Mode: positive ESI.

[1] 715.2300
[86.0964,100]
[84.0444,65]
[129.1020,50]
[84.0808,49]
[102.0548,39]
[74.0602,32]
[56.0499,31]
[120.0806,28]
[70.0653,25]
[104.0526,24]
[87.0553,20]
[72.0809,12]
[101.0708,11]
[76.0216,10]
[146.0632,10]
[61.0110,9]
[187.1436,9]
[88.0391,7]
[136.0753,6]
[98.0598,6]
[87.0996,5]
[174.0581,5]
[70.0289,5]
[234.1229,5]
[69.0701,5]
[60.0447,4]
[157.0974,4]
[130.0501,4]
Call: Best formula C26H42N4O17S as [M+H]+; not identified further. RT 4.2 min.
Peaks: 56.0499 C3H6N+; 60.0447 C2H6NO+; 61.0110 C2H5S+; 69.0701 C5H9+; 70.0289 C3H4NO+; 70.0653 C4H8N+; 72.0809 C4H10N+; 74.0602 C3H8NO+; 76.0216 C2H6NS+; 84.0444 C4H6NO+; 84.0808 C5H10N+; 86.0964 C5H12N+; 87.0553 C3H7N2O+; 88.0391 C3H6NO2+; 98.0598 C5H8NO+; 101.0708 C4H9N2O+; 102.0548 C4H8NO2+; 104.0526 C4H10NS+; 120.0806 C8H10N+; 129.1020 C6H13N2O+; 130.0501 C5H8NO3+; 136.0753 C8H10NO+; 146.0632 C6H12NOS+; 157.0974 C7H13N2O2+; 174.0581 C7H12NO2S+; 187.1436 C9H19N2O2+; 234.1229 C12H16N3O2+

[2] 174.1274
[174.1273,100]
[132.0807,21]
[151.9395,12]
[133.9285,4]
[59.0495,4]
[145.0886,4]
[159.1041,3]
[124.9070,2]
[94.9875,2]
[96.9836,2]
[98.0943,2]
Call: Ion formula C12H16N+; adduct and structure open. Estimated probability 0.91. RT 9.3 min.
Peaks: 132.0807 C9H10N+; 145.0886 C10H11N+•; 159.1041 C11H13N+•; 174.1273 C12H16N+ precursor

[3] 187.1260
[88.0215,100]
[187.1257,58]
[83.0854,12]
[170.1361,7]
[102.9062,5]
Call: C9H19N2S+; most likely C9H18N2S as [M+H]+. No structure assigned. Estimated probability 0.92. RT 8.2 min.
Chance of each structure for C9H18N2S [M+H]+: N,4-diethyl-4-methyl-1,3-thiazinan-2-imine, CCN=C1NC(C)(CC)CCS1, p=0.04; 3-butyl-2,3,6,7-tetrahydro-1,4-thiazepin-5-amine, CCCCC1CSCCC(N)=N1, p=0.03; CSCC(N)=NC1CCCCC1 (in silico), p=0.03; not listed, p=0.90
Peaks: 83.0854 C6H11+; 88.0215 C3H6NS+; 187.1257 C9H19N2S+ precursor

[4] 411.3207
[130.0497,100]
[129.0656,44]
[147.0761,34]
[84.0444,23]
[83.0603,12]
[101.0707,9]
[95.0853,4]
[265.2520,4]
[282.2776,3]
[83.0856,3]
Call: C23H43N2O4+; most likely C23H42N2O4 as [M+H]+. No structure assigned. Estimated probability 0.98. RT 6.9 min.
Peaks: 83.0603 C4H7N2+; 84.0444 C4H6NO+; 95.0853 C7H11+; 101.0707 C4H9N2O+; 129.0656 C5H9N2O2+; 130.0497 C5H8NO3+; 147.0761 C5H11N2O3+

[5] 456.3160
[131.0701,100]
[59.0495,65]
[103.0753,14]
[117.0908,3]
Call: C21H46NO9+; most likely C21H42O9 as [M+NH4]+. No structure assigned. Estimated probability 0.99. RT 4.3 min.
Chance of each structure for C21H42O9 [M+NH4]+: CC(O)COC(C)COC(C)COC(C)COC(C)COC(C)COC(C)C(=O)O (in silico), p=0.15; CC(O)COC(C)COC(C)COC(C)COC(C)COC(C)COCCC(=O)O, p=0.05; not listed, p=0.80
Peaks: 59.0495 C3H7O+; 103.0753 C5H11O2+; 131.0701 C6H11O3+

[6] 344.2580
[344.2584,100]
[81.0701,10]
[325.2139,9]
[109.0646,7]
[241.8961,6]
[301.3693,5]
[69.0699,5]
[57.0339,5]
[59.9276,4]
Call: Ion formula C22H34NO2+; adduct and structure open. Estimated probability 0.97. RT 6.6 min.
Peaks: 57.0339 C3H5O+; 69.0699 C5H9+; 81.0701 C6H9+; 109.0646 C7H9O+; 344.2584 C22H34NO2+ precursor

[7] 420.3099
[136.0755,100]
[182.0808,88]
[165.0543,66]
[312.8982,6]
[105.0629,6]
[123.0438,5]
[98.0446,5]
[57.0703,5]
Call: C25H41NO4, seen as [M+H]+. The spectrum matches Tyr-C16:0, CCCCCCCCCCCCCCCC(=O)NC(Cc1ccc(O)cc1)C(=O)O (MSI level 2). The spectrum does not place double bonds or branches. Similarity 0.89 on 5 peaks. RT 7.3 min.
Peaks: 57.0703 C4H9+; 123.0438 C7H7O2+; 136.0755 C8H10NO+; 165.0543 C9H9O3+; 182.0808 C9H12NO3+

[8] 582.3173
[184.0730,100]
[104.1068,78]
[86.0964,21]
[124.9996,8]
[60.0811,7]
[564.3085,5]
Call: Best ion formula, uncertain: C30H49NO8P+. Likely class: Glycerophospholipids. Estimated probability 0.76. RT 4.3 min.
Peaks: 60.0811 C3H10N+; 86.0964 C5H12N+; 104.1068 C5H14NO+; 124.9996 C2H6O4P+; 184.0730 C5H15NO4P+; 564.3085 C30H47NO7P+

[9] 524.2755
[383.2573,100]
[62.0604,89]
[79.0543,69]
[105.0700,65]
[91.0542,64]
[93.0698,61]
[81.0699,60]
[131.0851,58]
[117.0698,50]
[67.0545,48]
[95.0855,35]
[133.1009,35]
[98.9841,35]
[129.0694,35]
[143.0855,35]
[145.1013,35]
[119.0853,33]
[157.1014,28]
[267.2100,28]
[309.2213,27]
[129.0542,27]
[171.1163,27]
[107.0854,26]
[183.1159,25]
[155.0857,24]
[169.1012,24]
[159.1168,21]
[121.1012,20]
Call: Ion C27H43NO7P+; neutral C27H42NO7P, RDBE 8; structure open. RT 5.0 min.
Peaks: 62.0604 C2H8NO+; 67.0545 C5H7+; 79.0543 C6H7+; 81.0699 C6H9+; 91.0542 C7H7+; 93.0698 C7H9+; 95.0855 C7H11+; 98.9841 H4O4P+; 105.0700 C8H9+; 107.0854 C8H11+; 117.0698 C9H9+; 119.0853 C9H11+; 121.1012 C9H13+; 129.0542 C6H9O3+; 129.0694 C10H9+; 131.0851 C10H11+; 133.1009 C10H13+; 143.0855 C11H11+; 145.1013 C11H13+; 155.0857 C12H11+; 157.1014 C12H13+; 159.1168 C12H15+; 169.1012 C13H13+; 171.1163 C13H15+; 183.1159 C14H15+; 267.2100 C20H27+; 309.2213 C22H29O+; 383.2573 C25H35O3+

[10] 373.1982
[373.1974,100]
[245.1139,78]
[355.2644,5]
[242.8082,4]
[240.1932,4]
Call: Ion formula C20H30NaO5+; adduct and structure open. Estimated probability 0.96. RT 5.4 min.
Peaks: 245.1139 C13H18NaO3+; 373.1974 C20H30NaO5+ precursor

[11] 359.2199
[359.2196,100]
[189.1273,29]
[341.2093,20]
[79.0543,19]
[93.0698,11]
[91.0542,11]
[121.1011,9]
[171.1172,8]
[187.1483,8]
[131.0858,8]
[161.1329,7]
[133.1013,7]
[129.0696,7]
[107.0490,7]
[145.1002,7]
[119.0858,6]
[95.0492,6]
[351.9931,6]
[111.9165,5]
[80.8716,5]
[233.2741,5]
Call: Best ion formula, uncertain: C22H31O4+. Estimated probability 0.87. RT 5.4 min.
Peaks: 79.0543 C6H7+; 91.0542 C7H7+; 93.0698 C7H9+; 95.0492 C6H7O+; 107.0490 C7H7O+; 119.0858 C9H11+; 121.1011 C9H13+; 129.0696 C10H9+; 131.0858 C10H11+; 133.1013 C10H13+; 145.1002 C11H13+; 161.1329 C12H17+; 171.1172 C13H15+; 187.1483 C14H19+; 189.1273 C13H17O+; 341.2093 C22H29O3+; 359.2196 C22H31O4+ precursor

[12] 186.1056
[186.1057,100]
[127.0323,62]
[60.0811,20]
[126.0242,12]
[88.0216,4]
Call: Ion formula C8H16N3S+; adduct and structure open. May be an in-source fragment. Estimated probability 1.00. RT 4.2 min.
Peaks: 60.0811 C3H10N+; 88.0216 C3H6NS+; 126.0242 C5H6N2S+•; 127.0323 C5H7N2S+; 186.1057 C8H16N3S+ precursor

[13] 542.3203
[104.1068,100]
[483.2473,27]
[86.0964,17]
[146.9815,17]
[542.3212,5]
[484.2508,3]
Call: Ion formula C26H50NNaO7P+; adduct and structure open. Estimated probability 0.97. RT 6.0 min.
Peaks: 86.0964 C5H12N+; 104.1068 C5H14NO+; 146.9815 C2H5NaO4P+; 483.2473 C23H41NaO7P+; 542.3212 C26H50NNaO7P+ precursor

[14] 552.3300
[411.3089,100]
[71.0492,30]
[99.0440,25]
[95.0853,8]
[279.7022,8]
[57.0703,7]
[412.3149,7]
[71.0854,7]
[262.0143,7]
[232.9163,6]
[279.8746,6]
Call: Ion formula C26H51NO9P+; adduct and structure open. Estimated probability 1.00. RT 6.6 min.
Peaks: 57.0703 C4H9+; 71.0492 C4H7O+; 71.0854 C5H11+; 95.0853 C7H11+; 99.0440 C5H7O2+; 411.3089 C24H43O5+

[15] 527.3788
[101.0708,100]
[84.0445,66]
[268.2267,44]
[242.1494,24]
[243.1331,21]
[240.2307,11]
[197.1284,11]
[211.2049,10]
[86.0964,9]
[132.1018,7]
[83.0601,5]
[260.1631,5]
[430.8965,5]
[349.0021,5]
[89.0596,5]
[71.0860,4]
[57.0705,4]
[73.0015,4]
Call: C27H51N4O6+; most likely C27H50N4O6 as [M+H]+. No structure assigned. Estimated probability 0.96. RT 6.3 min.
Peaks: 57.0705 C4H9+; 71.0860 C5H11+; 83.0601 C4H7N2+; 84.0445 C4H6NO+; 86.0964 C5H12N+; 101.0708 C4H9N2O+; 132.1018 C6H14NO2+; 197.1284 C10H17N2O2+; 211.2049 C14H27O+; 242.1494 C11H20N3O3+; 243.1331 C11H19N2O4+; 268.2267 C16H30NO2+

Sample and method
Organism: Mus musculus
Instrument: Q Exactive
Preparation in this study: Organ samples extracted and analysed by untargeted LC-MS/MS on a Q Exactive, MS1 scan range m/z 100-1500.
Sex: female
Project: ABX 3D Mouse Plates 22-28
